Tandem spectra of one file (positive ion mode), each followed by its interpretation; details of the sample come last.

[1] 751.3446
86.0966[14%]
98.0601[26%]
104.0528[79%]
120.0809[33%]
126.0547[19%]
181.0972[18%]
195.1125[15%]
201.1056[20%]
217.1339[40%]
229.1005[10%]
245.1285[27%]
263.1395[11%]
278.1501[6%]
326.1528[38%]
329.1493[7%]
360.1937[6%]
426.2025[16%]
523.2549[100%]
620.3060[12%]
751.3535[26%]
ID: Ion C38H51N6O8S+, likely [M+H]+ of C38H50N6O8S; structure open. (p = 0.98). Observed at 164 s.
Fragment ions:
  751.3535 = C38H51N6O8S+ (precursor)
  278.1501 = C14H20N3O3+
  263.1395 = C14H19N2O3+
  245.1285 = C14H17N2O2+
  217.1339 = C13H17N2O+
  201.1056 = C9H17N2OS+
  195.1125 = C10H15N2O2+
  181.0972 = C9H13N2O2+
  126.0547 = C6H8NO2+
  120.0809 = C8H10N+
  104.0528 = C4H10NS+
  98.0601 = C5H8NO+
  86.0966 = C5H12N+
Possible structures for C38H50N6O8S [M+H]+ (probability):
  CSCCC(N)C(=O)N1CCCC1C(=O)N1CCCC1C(=O)N1CCCC1C(=O)NC(Cc1ccccc1)C(=O)NC(Cc1ccc(O)cc1)C(=O)O (in silico) 0.20
  none of these 0.80

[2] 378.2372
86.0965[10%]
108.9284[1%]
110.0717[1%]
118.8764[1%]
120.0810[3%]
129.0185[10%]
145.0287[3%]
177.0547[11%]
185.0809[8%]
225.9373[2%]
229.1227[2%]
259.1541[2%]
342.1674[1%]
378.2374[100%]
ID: Ion C18H33N3NaO4+, likely [M+Na]+ of C18H33N3O4; structure open. Another ion of the same compound would help confirm this. (p = 0.92). Observed at 168 s.
Fragment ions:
  378.2374 = C18H33N3NaO4+ (precursor)
  229.1227 = C15H17O2+
  185.0809 = C9H13O4+
  177.0547 = C10H9O3+
  145.0287 = C9H5O2+
  129.0185 = C5H5O4+
  120.0810 = C8H10N+
  110.0717 = C5H8N3+
  86.0965 = C5H12N+

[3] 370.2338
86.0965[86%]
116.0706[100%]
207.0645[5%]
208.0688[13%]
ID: Ion C18H32N3O5+, likely [M+H]+ of C18H31N3O5; structure open. Class: Carboxylic acids and derivatives. (p = 0.93). Observed at 179 s.
Fragment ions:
  116.0706 = C5H10NO2+
  86.0965 = C5H12N+

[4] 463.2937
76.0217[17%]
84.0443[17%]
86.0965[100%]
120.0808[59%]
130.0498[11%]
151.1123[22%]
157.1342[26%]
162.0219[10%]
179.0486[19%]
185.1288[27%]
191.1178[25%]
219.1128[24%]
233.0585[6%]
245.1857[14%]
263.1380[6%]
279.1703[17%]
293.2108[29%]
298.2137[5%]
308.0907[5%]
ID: Ion C24H39N4O5+, likely [M+H]+ of C24H38N4O5; structure open. Class: Polypeptides. (p = 0.93). Observed at 185 s.
Fragment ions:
  298.2137 = C15H28N3O3+
  293.2108 = C18H29O3+
  279.1703 = C15H23N2O3+
  263.1380 = C14H19N2O3+
  245.1857 = C12H25N2O3+
  219.1128 = C12H15N2O2+
  191.1178 = C11H15N2O+
  185.1288 = C9H17N2O2+
  179.0486 = C13H7O+
  157.1342 = C8H17N2O+
  151.1123 = C10H15O+
  130.0498 = C5H8NO3+
  120.0808 = C8H10N+
  86.0965 = C5H12N+
  84.0443 = C4H6NO+

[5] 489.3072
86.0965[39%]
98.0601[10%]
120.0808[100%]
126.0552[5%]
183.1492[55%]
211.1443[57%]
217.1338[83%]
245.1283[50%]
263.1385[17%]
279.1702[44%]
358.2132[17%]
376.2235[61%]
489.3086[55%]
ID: Ion C26H41N4O5+, likely [M+H]+ of C26H40N4O5; structure open. (p = 0.99). Observed at 190 s.
Fragment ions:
  489.3086 = C26H41N4O5+ (precursor)
  376.2235 = C20H30N3O4+
  358.2132 = C20H28N3O3+
  279.1702 = C15H23N2O3+
  263.1385 = C14H19N2O3+
  245.1283 = C14H17N2O2+
  217.1338 = C13H17N2O+
  211.1443 = C11H19N2O2+
  183.1492 = C10H19N2O+
  126.0552 = C6H8NO2+
  120.0808 = C8H10N+
  98.0601 = C5H8NO+
  86.0965 = C5H12N+

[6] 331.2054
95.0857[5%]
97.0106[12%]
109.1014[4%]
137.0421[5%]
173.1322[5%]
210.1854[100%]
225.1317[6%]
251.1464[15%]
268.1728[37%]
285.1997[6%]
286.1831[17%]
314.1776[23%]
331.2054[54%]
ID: Ion formula C16H31N2O3S+; adduct and structure open. (p = 0.96). Observed at 191 s.
Fragment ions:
  331.2054 = C16H31N2O3S+ (precursor)
  314.1776 = C16H28NO3S+ (NH3 lost)
  286.1831 = C15H28NO2S+ (CH3NO lost)
  285.1997 = C15H29N2OS+ (CH2O2 lost)
  268.1728 = C15H26NOS+ (CH5NO2 lost)
  251.1464 = C15H23OS+ (CH8N2O2 lost)
  225.1317 = C13H21OS+
  210.1854 = C13H24NO+
  173.1322 = C13H17+
  137.0421 = C8H9S+
  109.1014 = C8H13+
  97.0106 = C5H5S+
  95.0857 = C7H11+

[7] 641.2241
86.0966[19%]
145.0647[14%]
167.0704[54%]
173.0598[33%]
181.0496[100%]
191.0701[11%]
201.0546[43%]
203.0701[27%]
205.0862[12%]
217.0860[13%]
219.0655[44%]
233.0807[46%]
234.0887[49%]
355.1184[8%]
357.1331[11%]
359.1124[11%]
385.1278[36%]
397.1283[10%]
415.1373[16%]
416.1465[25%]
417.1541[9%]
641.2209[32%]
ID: No annotation. Observed at 201 s.

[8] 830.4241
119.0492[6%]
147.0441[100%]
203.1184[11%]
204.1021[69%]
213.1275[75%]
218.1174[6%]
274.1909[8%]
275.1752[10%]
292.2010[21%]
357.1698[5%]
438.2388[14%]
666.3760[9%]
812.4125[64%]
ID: No confident match or formula. Observed at 208 s.

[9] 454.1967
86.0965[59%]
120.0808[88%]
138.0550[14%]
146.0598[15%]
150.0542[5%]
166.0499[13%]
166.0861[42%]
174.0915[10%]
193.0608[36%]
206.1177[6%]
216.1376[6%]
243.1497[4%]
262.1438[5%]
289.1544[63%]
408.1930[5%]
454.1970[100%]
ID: Ion formula probably C24H28N3O6+. (p = 0.66). Observed at 214 s.
Fragment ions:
  454.1970 = C24H28N3O6+ (precursor)
  408.1930 = C23H26N3O4+ (CH2O2 lost)
  289.1544 = C16H21N2O3+
  262.1438 = C15H20NO3+
  243.1497 = C15H19N2O+
  216.1376 = C14H18NO+
  206.1177 = C12H16NO2+
  193.0608 = C9H9N2O3+
  174.0915 = C11H12NO+
  166.0861 = C9H12NO2+
  166.0499 = C8H8NO3+
  150.0542 = C8H8NO2+
  146.0598 = C9H8NO+
  138.0550 = C7H8NO2+
  120.0808 = C8H10N+
  86.0965 = C5H12N+

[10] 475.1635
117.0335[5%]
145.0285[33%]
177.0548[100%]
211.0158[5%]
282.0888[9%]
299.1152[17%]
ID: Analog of Diferuloyl putrescine (COc1cc(C=CC(=O)NCCCCNC(=O)C=Cc2ccc(O)c(OC)c2)ccc1O); mass difference +33.9610, +Cl -H. Ion C24H28ClN2O6+, neutral C24H27ClN2O6. Likely change: a chlorinated form. The link is tentative. Observed at 220 s.
Fragment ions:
  299.1152 = C14H20ClN2O3+
  282.0888 = C14H17ClNO3+
  211.0158 = C10H8ClO3+
  177.0548 = C10H9O3+
  145.0285 = C9H5O2+
  117.0335 = C8H5O+

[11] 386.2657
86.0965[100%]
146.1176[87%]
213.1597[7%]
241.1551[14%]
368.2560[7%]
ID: Ion C19H36N3O5+, likely [M+H]+ of C19H35N3O5; structure open. (p = 0.99). Observed at 232 s.
Fragment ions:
  368.2560 = C19H34N3O4+ (H2O lost)
  241.1551 = C12H21N2O3+
  213.1597 = C11H21N2O2+
  146.1176 = C7H16NO2+
  86.0965 = C5H12N+

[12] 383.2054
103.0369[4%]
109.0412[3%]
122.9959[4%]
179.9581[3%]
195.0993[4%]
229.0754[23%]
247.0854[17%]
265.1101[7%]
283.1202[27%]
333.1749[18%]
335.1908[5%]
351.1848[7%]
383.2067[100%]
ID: Unassigned. Observed at 259 s.

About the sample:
Organism or sample type: Zea mays
Acquired on: Q-Exactive
Preparation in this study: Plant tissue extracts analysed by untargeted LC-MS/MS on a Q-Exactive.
Treatment: uninoculated control
Material: seed
Time: time point T1
Study: Corn Time Laps II
Keywords: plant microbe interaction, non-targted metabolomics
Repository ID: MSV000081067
